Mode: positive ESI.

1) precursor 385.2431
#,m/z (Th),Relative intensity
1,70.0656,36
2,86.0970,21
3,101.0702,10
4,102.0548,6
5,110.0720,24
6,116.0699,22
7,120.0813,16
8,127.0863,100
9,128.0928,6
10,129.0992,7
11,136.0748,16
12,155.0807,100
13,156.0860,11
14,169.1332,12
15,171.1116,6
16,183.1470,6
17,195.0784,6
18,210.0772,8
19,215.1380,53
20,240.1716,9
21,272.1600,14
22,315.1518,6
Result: Ion C18H33N4O5+, likely [M+H]+ of C18H32N4O5; structure open. Likely class: Polypeptides. Estimated probability 0.92. Retention time: 143 s.
Fragment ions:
  m/z 70.0656 C4H8N+
  m/z 86.0970 C5H12N+
  m/z 101.0702 C4H9N2O+
  m/z 102.0548 C4H8NO2+
  m/z 116.0699 C5H10NO2+
  m/z 120.0813 C8H10N+
  m/z 127.0863 C6H11N2O+
  m/z 136.0748 C8H10NO+
  m/z 155.0807 C7H11N2O2+
  m/z 169.1332 C9H17N2O+
  m/z 171.1116 C8H15N2O2+
  m/z 215.1380 C10H19N2O3+
  m/z 272.1600 C12H22N3O4+

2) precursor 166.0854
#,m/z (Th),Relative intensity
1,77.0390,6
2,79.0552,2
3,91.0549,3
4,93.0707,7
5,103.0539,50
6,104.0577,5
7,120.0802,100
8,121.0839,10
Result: Neutral formula C9H11NO2 ([M+H]+); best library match Phenylalanine, SMILES O=C(O)C(N)Cc1ccccc1. Belongs to Carboxylic acids and derivatives. Retention time: 33 s.
Fragment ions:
  m/z 77.0390 C6H5+ phenyl
  m/z 91.0549 C7H7+ benzyl/tropylium
  m/z 103.0539 C8H7+ loss of CH5NO2
  m/z 120.0802 C8H10N+ phenylalanine immonium

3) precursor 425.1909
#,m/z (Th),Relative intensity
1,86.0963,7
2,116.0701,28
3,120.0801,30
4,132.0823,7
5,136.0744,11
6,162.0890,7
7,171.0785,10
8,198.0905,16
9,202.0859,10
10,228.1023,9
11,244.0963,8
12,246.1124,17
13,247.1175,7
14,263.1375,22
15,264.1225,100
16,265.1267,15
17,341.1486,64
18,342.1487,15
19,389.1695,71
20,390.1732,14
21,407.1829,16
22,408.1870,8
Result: Ion C20H29N2O8+, likely [M+H]+ of C20H28N2O8; structure open. Likely class: Carboxylic acids and derivatives. Estimated probability 0.92. Retention time: 137 s.
Fragment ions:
  m/z 86.0963 C5H12N+
  m/z 116.0701 C5H10NO2+
  m/z 120.0801 C8H10N+
  m/z 136.0744 C8H10NO+
  m/z 198.0905 C13H12NO+
  m/z 202.0859 C12H12NO2+
  m/z 228.1023 C14H14NO2+
  m/z 244.0963 C14H14NO3+
  m/z 246.1124 C14H16NO3+
  m/z 263.1375 C14H19N2O3+
  m/z 264.1225 C14H18NO4+
  m/z 341.1486 C19H21N2O4+ loss of CH8O4
  m/z 389.1695 C20H25N2O6+ loss of 2 H2O
Ranked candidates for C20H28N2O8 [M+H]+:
  O=C(CNC(Cc1ccccc1)C(=O)N1CCCC1C(=O)O)C(O)C(O)C(O)CO (in silico), p=0.13
  O=C(O)C1CCCN1C(=O)C(Cc1ccccc1)NCC1(O)OC(CO)C(O)C1O (in silico), p=0.04
  none of these, p=0.83

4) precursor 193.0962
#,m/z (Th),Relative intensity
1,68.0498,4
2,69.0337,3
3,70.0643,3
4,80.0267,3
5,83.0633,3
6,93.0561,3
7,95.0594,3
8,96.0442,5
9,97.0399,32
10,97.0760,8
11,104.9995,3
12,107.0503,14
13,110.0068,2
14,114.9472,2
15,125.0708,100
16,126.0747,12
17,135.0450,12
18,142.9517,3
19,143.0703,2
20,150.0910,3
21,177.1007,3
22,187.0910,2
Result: Composition C10H13N2O2+; not identified further. Estimated probability 0.99. Retention time: 140 s.
Fragment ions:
  m/z 96.0442 C5H6NO+ loss of C5H7NO
  m/z 97.0399 C4H5N2O+ loss of C6H8O
  m/z 97.0760 C5H9N2+ loss of C5H4O2
  m/z 125.0708 C6H9N2O+ loss of C4H4O
Ranked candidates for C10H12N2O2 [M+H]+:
  Azetidomonamide B, CC=CC(=O)NC1=CC(=O)C2CCN12, p=0.45
  none of these, p=0.55

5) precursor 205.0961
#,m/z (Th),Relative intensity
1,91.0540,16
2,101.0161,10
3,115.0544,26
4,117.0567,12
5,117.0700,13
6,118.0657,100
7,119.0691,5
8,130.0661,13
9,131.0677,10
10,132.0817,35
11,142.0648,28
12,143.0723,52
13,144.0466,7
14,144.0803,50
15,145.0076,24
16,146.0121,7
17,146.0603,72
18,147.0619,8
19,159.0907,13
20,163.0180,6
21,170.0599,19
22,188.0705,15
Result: [M+H]+, C11H12N2O2, c1ccc2[nH]cc(CC(N)C(=O)O)c2c1, Tryptophan [level 2]. Class: Organoheterocyclic compounds > Indoles and derivatives. Retention time: 61 s.
Fragment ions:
  m/z 91.0540 C7H7+
  m/z 115.0544 C9H7+ loss of C2H6N2O2
  m/z 117.0567 C8H7N+•
  m/z 117.0700 C9H9+ loss of C2H4N2O2
  m/z 118.0657 C8H8N+ (piece *c1c[nH]c2ccccc12)
  m/z 142.0648 C10H8N+ loss of CH5NO2
  m/z 143.0723 C10H9N+•
  m/z 144.0803 C10H10N+ loss of CH3NO2
  m/z 146.0603 C9H8NO+ loss of C2H5NO
  m/z 159.0907 C10H11N2+ tryptophan immonium
  m/z 170.0599 C11H8NO+ loss of H2O + NH3
  m/z 188.0705 C11H10NO2+ loss of NH3

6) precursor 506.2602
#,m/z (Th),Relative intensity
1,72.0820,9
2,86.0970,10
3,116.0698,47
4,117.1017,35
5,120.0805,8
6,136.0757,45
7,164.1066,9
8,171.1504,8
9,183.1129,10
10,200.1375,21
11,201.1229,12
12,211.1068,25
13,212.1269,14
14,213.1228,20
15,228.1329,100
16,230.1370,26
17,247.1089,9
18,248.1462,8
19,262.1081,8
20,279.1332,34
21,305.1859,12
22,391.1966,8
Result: Ion C24H36N5O7+, likely [M+H]+ of C24H35N5O7; structure open. Estimated probability 0.94. Retention time: 135 s.
Fragment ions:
  m/z 86.0970 C5H12N+
  m/z 116.0698 C5H10NO2+
  m/z 117.1017 C5H13N2O+
  m/z 120.0805 C8H10N+
  m/z 136.0757 C8H10NO+
  m/z 164.1066 C10H14NO+
  m/z 183.1129 C9H15N2O2+
  m/z 201.1229 C9H17N2O3+
  m/z 211.1068 C10H15N2O3+
  m/z 212.1269 C11H18NO3+
  m/z 213.1228 C10H17N2O3+
  m/z 228.1329 C10H18N3O3+
  m/z 279.1332 C14H19N2O4+
  m/z 305.1859 C17H25N2O3+
  m/z 391.1966 C19H27N4O5+
Ranked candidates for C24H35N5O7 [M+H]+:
  CC(C)C(N)C(=O)NC(CCC(N)=O)C(=O)NC(Cc1ccc(O)cc1)C(=O)N1CCCC1C(=O)O (in silico), p=0.22
  none of these, p=0.78

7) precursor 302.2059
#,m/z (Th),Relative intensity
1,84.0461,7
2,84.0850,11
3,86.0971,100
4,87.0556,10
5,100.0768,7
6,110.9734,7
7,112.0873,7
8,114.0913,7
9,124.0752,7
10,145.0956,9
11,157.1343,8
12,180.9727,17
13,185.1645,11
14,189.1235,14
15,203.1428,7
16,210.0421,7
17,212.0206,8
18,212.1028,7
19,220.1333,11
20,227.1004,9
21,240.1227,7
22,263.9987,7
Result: Composition C14H28N3O4+; not identified further. Estimated probability 0.91. Retention time: 47 s.
Fragment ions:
  m/z 86.0971 C5H12N+
  m/z 87.0556 C3H7N2O+
  m/z 112.0873 C5H10N3+
  m/z 114.0913 C6H12NO+
  m/z 124.0752 C7H10NO+
  m/z 185.1645 C10H21N2O+
  m/z 189.1235 C8H17N2O3+
  m/z 220.1333 C13H18NO2+ loss of CH10N2O2
Ranked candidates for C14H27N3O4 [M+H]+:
  Leu-Ala-Val, CC(C)CC(N)C(=O)NC(C)C(=O)NC(C(=O)O)C(C)C, p=0.21
  Ile-Ala-Val, CCC(C)C(N)C(=O)NC(C)C(=O)NC(C(=O)O)C(C)C, p=0.10
  Leu-Val-Ala, CC(C)CC(N)C(=O)NC(C(=O)NC(C)C(=O)O)C(C)C, p=0.08
  Val-Ile-Ala, CCC(C)C(NC(=O)C(N)C(C)C)C(=O)NC(C)C(=O)O, p=0.04
  none of these, p=0.57

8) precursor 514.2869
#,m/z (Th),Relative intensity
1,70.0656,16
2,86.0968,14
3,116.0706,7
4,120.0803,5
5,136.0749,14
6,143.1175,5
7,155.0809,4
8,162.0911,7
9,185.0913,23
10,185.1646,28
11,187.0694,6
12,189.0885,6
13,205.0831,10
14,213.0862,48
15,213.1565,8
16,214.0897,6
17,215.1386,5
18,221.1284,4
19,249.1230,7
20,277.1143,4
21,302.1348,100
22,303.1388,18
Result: Ion C23H40N5O8+, likely [M+H]+ of C23H39N5O8; structure open. Likely class: Polypeptides. Estimated probability 0.97. Retention time: 131 s.
Fragment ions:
  m/z 70.0656 C4H8N+
  m/z 86.0968 C5H12N+
  m/z 116.0706 C5H10NO2+
  m/z 120.0803 C8H10N+
  m/z 136.0749 C8H10NO+
  m/z 143.1175 C7H15N2O+
  m/z 155.0809 C7H11N2O2+
  m/z 162.0911 C10H12NO+
  m/z 185.0913 C8H13N2O3+
  m/z 185.1646 C10H21N2O+
  m/z 205.0831 C10H11N3O2+•
  m/z 213.0862 C9H13N2O4+
  m/z 215.1386 C10H19N2O3+
  m/z 221.1284 C12H17N2O2+
  m/z 249.1230 C13H17N2O3+
  m/z 277.1143 C9H17N4O6+
  m/z 302.1348 C12H20N3O6+

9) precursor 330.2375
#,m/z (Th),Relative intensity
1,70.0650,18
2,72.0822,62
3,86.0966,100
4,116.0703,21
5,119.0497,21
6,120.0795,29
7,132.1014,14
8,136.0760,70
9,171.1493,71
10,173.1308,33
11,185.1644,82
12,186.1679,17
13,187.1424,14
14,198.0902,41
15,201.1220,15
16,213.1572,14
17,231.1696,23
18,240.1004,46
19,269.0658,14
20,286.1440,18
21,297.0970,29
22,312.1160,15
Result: Ion C16H32N3O4+, likely [M+H]+ of C16H31N3O4; structure open. Estimated probability 0.95. Retention time: 139 s.
Fragment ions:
  m/z 70.0650 C4H8N+
  m/z 86.0966 C5H12N+
  m/z 116.0703 C5H10NO2+
  m/z 119.0497 C8H7O+
  m/z 120.0795 C8H10N+
  m/z 132.1014 C6H14NO2+
  m/z 136.0760 C8H10NO+
  m/z 171.1493 C9H19N2O+
  m/z 185.1644 C10H21N2O+
  m/z 201.1220 C9H17N2O3+
  m/z 231.1696 C11H23N2O3+ loss of C5H9NO

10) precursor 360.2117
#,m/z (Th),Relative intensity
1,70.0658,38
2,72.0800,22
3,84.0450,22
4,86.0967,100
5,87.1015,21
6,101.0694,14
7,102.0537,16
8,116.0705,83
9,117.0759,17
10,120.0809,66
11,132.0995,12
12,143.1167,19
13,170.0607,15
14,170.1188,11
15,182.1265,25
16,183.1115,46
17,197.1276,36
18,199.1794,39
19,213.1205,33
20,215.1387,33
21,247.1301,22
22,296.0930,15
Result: Ion C16H30N3O6+, likely [M+H]+ of C16H29N3O6; structure open. Estimated probability 0.95. Retention time: 119 s.
Fragment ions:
  m/z 70.0658 C4H8N+
  m/z 72.0800 C4H10N+
  m/z 84.0450 C4H6NO+
  m/z 86.0967 C5H12N+
  m/z 102.0537 C4H8NO2+
  m/z 116.0705 C5H10NO2+
  m/z 120.0809 C8H10N+
  m/z 143.1167 C7H15N2O+
  m/z 183.1115 C9H15N2O2+
  m/z 197.1276 C10H17N2O2+
  m/z 199.1794 C11H23N2O+
  m/z 215.1387 C10H19N2O3+
  m/z 247.1301 C13H17N3O2+•

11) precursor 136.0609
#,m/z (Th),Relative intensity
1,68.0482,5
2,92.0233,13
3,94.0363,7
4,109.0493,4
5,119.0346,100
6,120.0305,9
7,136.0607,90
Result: Composition C5H6N5+; not identified further. Likely class: Imidazopyrimidines. Estimated probability 1.00. Retention time: 32 s.
Fragment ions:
  m/z 92.0233 C4H2N3+ loss of CH4N2
  m/z 119.0346 C5H3N4+ loss of NH3
  m/z 136.0607 C5H6N5+ precursor

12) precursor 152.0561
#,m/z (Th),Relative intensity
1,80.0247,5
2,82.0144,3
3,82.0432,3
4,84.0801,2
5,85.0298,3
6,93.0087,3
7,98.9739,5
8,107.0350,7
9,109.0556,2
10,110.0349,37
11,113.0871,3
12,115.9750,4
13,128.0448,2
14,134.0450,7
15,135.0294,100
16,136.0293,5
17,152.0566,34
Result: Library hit: guanine; C5H5N5O; [M+H]+; Nc1nc(=O)c2[nH]cnc2[nH]1. The isomer Isoguanine (Nc1nc(=O)[nH]c2nc[nH]c12) fits about as well. Compound class: Organoheterocyclic compounds > Imidazopyrimidines. Retention time: 32 s.
Fragment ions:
  m/z 110.0349 C4H4N3O+ loss of CH2N2
  m/z 134.0450 C5H4N5+ loss of H2O
  m/z 135.0294 C5H3N4O+ loss of NH3
  m/z 152.0566 C5H6N5O+ precursor

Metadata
Organism or sample type: Pseudomonas aeruginosa
Acquired on: impact
Setting: static 24-well plate, 37 C
Time: 72 h
Medium: Soothill artificial sputum medium
Porcine gastric mucin % w/v: 0.5
Strain: PAO1
Title: Artificial Sputum Medium Formulation Impacts Psuedomonas aeruginosa Chemotype
Keywords: artificial sputum medium, ASM, Biofilm
MassIVE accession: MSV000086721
